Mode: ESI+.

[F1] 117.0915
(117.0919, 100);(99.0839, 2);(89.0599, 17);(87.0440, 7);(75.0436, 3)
C6H13O2+; most likely C6H12O2 as [M+H]+. No structure assigned. Estimated probability 0.97. It comes off at 204 s.
Possible structures for C6H12O2 [M+H]+ (probability): hexanoate, CCCCCC(=O)O, p=0.37 | 4-Methylvaleric acid, CC(C)CCC(=O)O, p=0.07 | 2-Methylvaleric Acid, CCCC(C)C(=O)O, p=0.04 | 2,2-dimethylbutyric acid, CCC(C)(C)C(=O)O, p=0.03 | 2-ethylbutyric acid, CCC(CC)C(=O)O, p=0.03 | other, p=0.46
Assigned peaks: 75.0436 C3H7O2+ loss of C3H6 | 87.0440 C4H7O2+ loss of C2H6 | 89.0599 C4H9O2+ loss of C2H4 | 117.0919 C6H13O2+ precursor

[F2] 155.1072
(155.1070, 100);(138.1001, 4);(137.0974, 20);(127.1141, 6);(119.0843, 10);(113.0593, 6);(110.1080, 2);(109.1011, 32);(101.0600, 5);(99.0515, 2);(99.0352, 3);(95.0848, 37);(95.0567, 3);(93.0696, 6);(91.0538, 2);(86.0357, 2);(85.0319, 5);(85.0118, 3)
C9H15O2+; most likely C9H14O2 as [M+H]+. No structure assigned. Estimated probability 0.88. It comes off at 212 s.
Possible structures for C9H14O2 [M+H]+ (probability): 5-pent-1-enyloxolan-2-one, CCCC=CC1CCC(=O)O1, p=0.13 | 5-(3-methylbut-1-enyl)oxolan-2-one, CC(C)C=CC1CCC(=O)O1, p=0.04 | other, p=0.83
Assigned peaks: 91.0538 C7H7+ loss of C2H8O2 | 93.0696 C7H9+ loss of C2H6O2 | 95.0848 C7H11+ loss of C2H4O2 | 101.0600 C5H9O2+ loss of C4H6 | 109.1011 C8H13+ loss of CH2O2 | 113.0593 C6H9O2+ loss of C3H6 | 119.0843 C9H11+ loss of 2 H2O | 137.0974 C9H13O+ loss of H2O | 155.1070 C9H15O2+ precursor

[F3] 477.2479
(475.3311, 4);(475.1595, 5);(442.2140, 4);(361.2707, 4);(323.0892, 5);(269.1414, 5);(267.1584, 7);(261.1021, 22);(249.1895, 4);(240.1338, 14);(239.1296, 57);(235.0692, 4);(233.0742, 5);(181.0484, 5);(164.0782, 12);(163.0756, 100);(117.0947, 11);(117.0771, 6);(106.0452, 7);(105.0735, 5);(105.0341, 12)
C26H37O8+; most likely C13H18O4 as [2M+H]+. No structure assigned. Class: Benzene and substituted derivatives. This ion alone may not settle the call. Estimated probability 0.93. It comes off at 244 s.
Assigned peaks: 105.0341 C7H5O+ | 163.0756 C10H11O2+ | 181.0484 C9H9O4+ | 239.1296 C13H19O4+ | 267.1584 C15H23O4+ | 269.1414 C14H21O5+ | 361.2707 C23H37O3+

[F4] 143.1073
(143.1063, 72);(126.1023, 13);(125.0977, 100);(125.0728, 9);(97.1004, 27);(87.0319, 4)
C8H15O2+; most likely C8H14O2 as [M+H]+. No structure assigned. Estimated probability 0.95. It comes off at 163 s.
Possible structures for C8H14O2 [M+H]+ (probability): gamma-Octanolactone, CCCCC1CCC(=O)O1, p=0.05 | 3,6-Octanedione, CCC(=O)CCC(=O)CC, p=0.04 | 6-methylheptane-2,5-dione, CC(=O)CCC(=O)C(C)C, p=0.04 | 3-methylheptane-2,6-dione, CC(=O)CCC(C)C(C)=O, p=0.03 | 2,5-Octanedione, CCCC(=O)CCC(C)=O, p=0.03 | other, p=0.81
Assigned peaks: 97.1004 C7H13+ loss of CH2O2 | 125.0977 C8H13O+ loss of H2O | 143.1063 C8H15O2+ precursor

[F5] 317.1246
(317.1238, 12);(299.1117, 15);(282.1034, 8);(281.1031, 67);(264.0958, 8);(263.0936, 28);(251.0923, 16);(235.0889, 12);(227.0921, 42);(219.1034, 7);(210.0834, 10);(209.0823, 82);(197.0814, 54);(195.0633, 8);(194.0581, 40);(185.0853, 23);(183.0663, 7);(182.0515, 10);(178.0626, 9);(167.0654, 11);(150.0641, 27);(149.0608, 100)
The ion is C14H21O8+. Possibly formed in the source. Estimated probability 0.98. It comes off at 134 s.
Assigned peaks: 149.0608 C9H9O2+ | 183.0663 C9H11O4+ | 197.0814 C10H13O4+ | 209.0823 C11H13O4+ | 219.1034 C13H15O3+ loss of CH6O5 | 227.0921 C11H15O5+ loss of C3H6O3 | 251.0923 C13H15O5+ loss of CH6O3 | 263.0936 C14H15O5+ loss of 3 H2O | 281.1031 C14H17O6+ loss of 2 H2O | 299.1117 C14H19O7+ loss of H2O | 317.1238 C14H21O8+ precursor

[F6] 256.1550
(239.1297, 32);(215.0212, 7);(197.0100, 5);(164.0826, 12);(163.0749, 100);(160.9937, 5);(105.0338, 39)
C13H22NO4+; most likely C13H18O4 as [M+NH4]+. No structure assigned. Class: Benzene and substituted derivatives. Estimated probability 0.96. It comes off at 243 s.
Possible structures for C13H18O4 [M+NH4]+ (probability): 1-(2-hydroxypropoxy)propan-2-yl benzoate, CC(O)COCC(C)OC(=O)c1ccccc1, p=0.28 | 1-(1-hydroxypropan-2-yloxy)propan-2-yl benzoate, CC(CO)OCC(C)OC(=O)c1ccccc1, p=0.09 | 2-(2-hydroxypropoxy)propyl benzoate, CC(O)COC(C)COC(=O)c1ccccc1, p=0.07 | 2-(1-hydroxypropan-2-yloxy)propyl benzoate, CC(CO)OC(C)COC(=O)c1ccccc1, p=0.03 | other, p=0.53
Assigned peaks: 105.0338 C7H5O+ | 163.0749 C10H11O2+ loss of C3H11NO2 | 239.1297 C13H19O4+ loss of NH3

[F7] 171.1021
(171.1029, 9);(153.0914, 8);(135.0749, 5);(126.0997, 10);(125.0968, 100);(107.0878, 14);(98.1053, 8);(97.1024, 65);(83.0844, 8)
The ion is C9H15O3+. Estimated probability 0.98. It comes off at 186 s.
Possible structures for C9H14O3 [M+H]+ (probability): 3-butyl-3-methyloxolane-2,5-dione, CCCCC1(C)CC(=O)OC1=O, p=0.05 | 3,3,4,4-tetramethyloxane-2,6-dione, CC1(C)CC(=O)OC(=O)C1(C)C, p=0.05 | 3-methyl-3-propyloxane-2,6-dione, CCCC1(C)CCC(=O)OC1=O, p=0.03 | other, p=0.87
Assigned peaks: 83.0844 C6H11+ loss of C3H4O3 | 97.1024 C7H13+ loss of C2H2O3 | 125.0968 C8H13O+ loss of CH2O2 | 153.0914 C9H13O2+ loss of H2O | 171.1029 C9H15O3+ precursor

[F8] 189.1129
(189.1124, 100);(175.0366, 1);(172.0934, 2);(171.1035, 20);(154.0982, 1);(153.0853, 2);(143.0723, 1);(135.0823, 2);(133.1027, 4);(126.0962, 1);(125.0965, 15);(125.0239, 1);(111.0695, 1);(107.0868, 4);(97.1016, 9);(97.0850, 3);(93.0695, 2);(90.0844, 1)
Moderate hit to Azelaic acid, O=C(O)CCCCCCCC(=O)O; C9H16O4 as [M+H]+. The formula is firmer than the structure. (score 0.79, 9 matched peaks). It comes off at 185 s.
Assigned peaks: 93.0695 C7H9+ loss of C2H8O4 | 97.1016 C7H13+ loss of C2H4O4 | 107.0868 C8H11+ loss of CH6O4 | 125.0965 C8H13O+ loss of CH2O2 + H2O | 135.0823 C9H11O+ loss of 3 H2O | 171.1035 C9H15O3+ loss of H2O | 189.1124 C9H17O4+ precursor

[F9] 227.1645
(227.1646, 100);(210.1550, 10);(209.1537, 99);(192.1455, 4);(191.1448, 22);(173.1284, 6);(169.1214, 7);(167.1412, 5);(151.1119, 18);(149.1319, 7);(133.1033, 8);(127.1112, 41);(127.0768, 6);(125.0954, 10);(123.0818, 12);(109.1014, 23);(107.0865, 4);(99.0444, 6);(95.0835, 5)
The ion is C13H23O3+. Estimated probability 1.00. It comes off at 178 s.
Assigned peaks: 99.0444 C5H7O2+ | 107.0865 C8H11+ | 109.1014 C8H13+ | 123.0818 C8H11O+ | 125.0954 C8H13O+ | 127.0768 C7H11O2+ | 127.1112 C8H15O+ | 149.1319 C11H17+ loss of C2H6O3 | 151.1119 C10H15O+ loss of C3H8O2 | 169.1214 C10H17O2+ loss of C3H6O | 191.1448 C13H19O+ loss of 2 H2O | 209.1537 C13H21O2+ loss of H2O | 227.1646 C13H23O3+ precursor

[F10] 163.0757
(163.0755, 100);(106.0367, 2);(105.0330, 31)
The ion is C10H11O2+. Possibly formed in the source. Estimated probability 0.91. It comes off at 236 s.
Assigned peaks: 105.0330 C7H5O+ loss of C3H6O | 163.0755 C10H11O2+ precursor

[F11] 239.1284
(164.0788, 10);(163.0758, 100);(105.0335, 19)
C13H19O4+; most likely C13H18O4 as [M+H]+. No structure assigned. Estimated probability 1.00. It comes off at 236 s.
Possible structures for C13H18O4 [M+H]+ (probability): 1-(2-hydroxypropoxy)propan-2-yl benzoate, CC(O)COCC(C)OC(=O)c1ccccc1, p=0.30 | 3-(3-hydroxypropoxy)propyl benzoate, O=C(OCCCOCCCO)c1ccccc1, p=0.12 | 2-(2-hydroxypropoxy)propyl benzoate, CC(O)COC(C)COC(=O)c1ccccc1, p=0.06 | 1-(1-hydroxypropan-2-yloxy)propan-2-yl benzoate, CC(CO)OCC(C)OC(=O)c1ccccc1, p=0.06 | 2-(1-hydroxypropan-2-yloxy)propyl benzoate, CC(CO)OC(C)COC(=O)c1ccccc1, p=0.03 | other, p=0.43
Assigned peaks: 105.0335 C7H5O+ | 163.0758 C10H11O2+ loss of C3H8O2

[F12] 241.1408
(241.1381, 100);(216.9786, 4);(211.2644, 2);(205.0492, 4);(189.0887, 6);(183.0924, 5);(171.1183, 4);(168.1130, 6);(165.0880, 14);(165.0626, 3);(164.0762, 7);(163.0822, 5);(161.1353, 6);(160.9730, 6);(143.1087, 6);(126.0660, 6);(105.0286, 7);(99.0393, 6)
No annotation. It comes off at 142 s.

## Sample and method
Source: Homo sapiens
Instrument: maXis
Preparation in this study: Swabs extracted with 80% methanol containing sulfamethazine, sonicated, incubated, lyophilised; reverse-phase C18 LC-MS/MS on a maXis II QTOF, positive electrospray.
Clinical group: deceased
Extract: 80% methanol
Method: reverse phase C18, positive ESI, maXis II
Treatment: decomposition of donor body outdoors
Material: skin swab
Data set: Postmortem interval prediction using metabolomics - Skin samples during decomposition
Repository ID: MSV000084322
